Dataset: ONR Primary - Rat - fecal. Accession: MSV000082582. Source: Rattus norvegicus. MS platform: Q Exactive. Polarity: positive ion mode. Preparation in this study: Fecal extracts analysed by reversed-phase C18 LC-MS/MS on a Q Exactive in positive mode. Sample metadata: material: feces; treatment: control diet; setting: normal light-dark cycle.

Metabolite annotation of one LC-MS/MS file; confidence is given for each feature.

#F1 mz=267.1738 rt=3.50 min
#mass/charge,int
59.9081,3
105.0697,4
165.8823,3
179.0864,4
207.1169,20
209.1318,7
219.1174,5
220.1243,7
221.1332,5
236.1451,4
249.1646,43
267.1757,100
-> Ion formula C19H23O+; adduct and structure open.
Annotated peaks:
- 267.1757 C19H23O+ precursor
- 249.1646 C19H21+ (H2O lost)
- 221.1332 C17H17+ (C2H6O lost)
- 220.1243 C17H16+•
- 219.1174 C17H15+ (C2H8O lost)
- 209.1318 C16H17+ (C3H6O lost)
- 207.1169 C16H15+ (C3H8O lost)
- 179.0864 C14H11+ (C5H12O lost)
- 105.0697 C8H9+ (C11H14O lost)

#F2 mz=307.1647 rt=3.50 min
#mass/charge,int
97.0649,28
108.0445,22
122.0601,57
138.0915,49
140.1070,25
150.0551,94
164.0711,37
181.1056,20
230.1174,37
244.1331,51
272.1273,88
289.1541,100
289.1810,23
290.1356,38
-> Ion formula C16H23N2O4+; adduct and structure open.
Annotated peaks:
- 289.1541 C16H21N2O3+ (H2O lost)
- 272.1273 C16H18NO3+ (H2O + NH3 lost)
- 244.1331 C15H18NO2+ (CH5NO2 lost)
- 230.1174 C14H16NO2+ (C2H7NO2 lost)
- 164.0711 C9H10NO2+ (C7H13NO2 lost)
- 150.0551 C8H8NO2+ (C8H15NO2 lost)
- 140.1070 C8H14NO+ (C8H9NO3 lost)
- 138.0915 C8H12NO+ (C8H11NO3 lost)
- 122.0601 C7H8NO+ (C9H15NO3 lost)
- 108.0445 C6H6NO+ (C10H17NO3 lost)
- 97.0649 C6H9O+

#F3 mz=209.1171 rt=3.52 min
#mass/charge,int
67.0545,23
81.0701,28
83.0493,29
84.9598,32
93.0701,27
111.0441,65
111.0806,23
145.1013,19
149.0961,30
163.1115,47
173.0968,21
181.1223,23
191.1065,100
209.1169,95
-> Ion formula C12H17O3+; adduct and structure open.
Annotated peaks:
- 209.1169 C12H17O3+ precursor
- 191.1065 C12H15O2+ (H2O lost)
- 181.1223 C11H17O2+ (CO lost)
- 173.0968 C12H13O+ (2 H2O lost)
- 163.1115 C11H15O+ (CH2O2 lost)
- 149.0961 C10H13O+ (C2H4O2 lost)
- 145.1013 C11H13+ (CH2O2 + H2O lost)
- 111.0806 C7H11O+ (C5H6O2 lost)
- 111.0441 C6H7O2+ (C6H10O lost)
- 93.0701 C7H9+ (C5H8O3 lost)
- 83.0493 C5H7O+ (C7H10O2 lost)
- 81.0701 C6H9+ (C6H8O3 lost)
- 67.0545 C5H7+ (C7H10O3 lost)

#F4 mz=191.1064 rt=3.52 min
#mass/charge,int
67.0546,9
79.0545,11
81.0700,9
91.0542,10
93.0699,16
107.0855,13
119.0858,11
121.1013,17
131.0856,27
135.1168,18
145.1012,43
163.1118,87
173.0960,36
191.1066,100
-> Ion formula C12H15O2+; adduct and structure open.
Annotated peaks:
- 191.1066 C12H15O2+ precursor
- 173.0960 C12H13O+ (H2O lost)
- 163.1118 C11H15O+ (CO lost)
- 145.1012 C11H13+ (CH2O2 lost)
- 135.1168 C10H15+ (C2O2 lost)
- 131.0856 C10H11+ (C2H4O2 lost)
- 121.1013 C9H13+ (C3H2O2 lost)
- 119.0858 C9H11+ (C3H4O2 lost)
- 107.0855 C8H11+ (C4H4O2 lost)
- 93.0699 C7H9+ (C5H6O2 lost)
- 91.0542 C7H7+ (C5H8O2 lost)
- 81.0700 C6H9+ (C6H6O2 lost)
- 79.0545 C6H7+ (C6H8O2 lost)
- 67.0546 C5H7+ (C7H8O2 lost)

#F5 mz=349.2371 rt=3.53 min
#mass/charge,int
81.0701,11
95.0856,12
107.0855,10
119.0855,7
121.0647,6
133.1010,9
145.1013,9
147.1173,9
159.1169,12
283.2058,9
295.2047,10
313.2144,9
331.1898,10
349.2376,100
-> Ion formula C21H33O4+; adduct and structure open.
Annotated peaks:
- 349.2376 C21H33O4+ precursor
- 295.2047 C21H27O+ (3 H2O lost)
- 283.2058 C20H27O+ (CH6O3 lost)
- 159.1169 C12H15+ (C9H18O4 lost)
- 147.1173 C11H15+
- 145.1013 C11H13+
- 133.1010 C10H13+
- 121.0647 C8H9O+
- 119.0855 C9H11+
- 107.0855 C8H11+
- 95.0856 C7H11+
- 81.0701 C6H9+
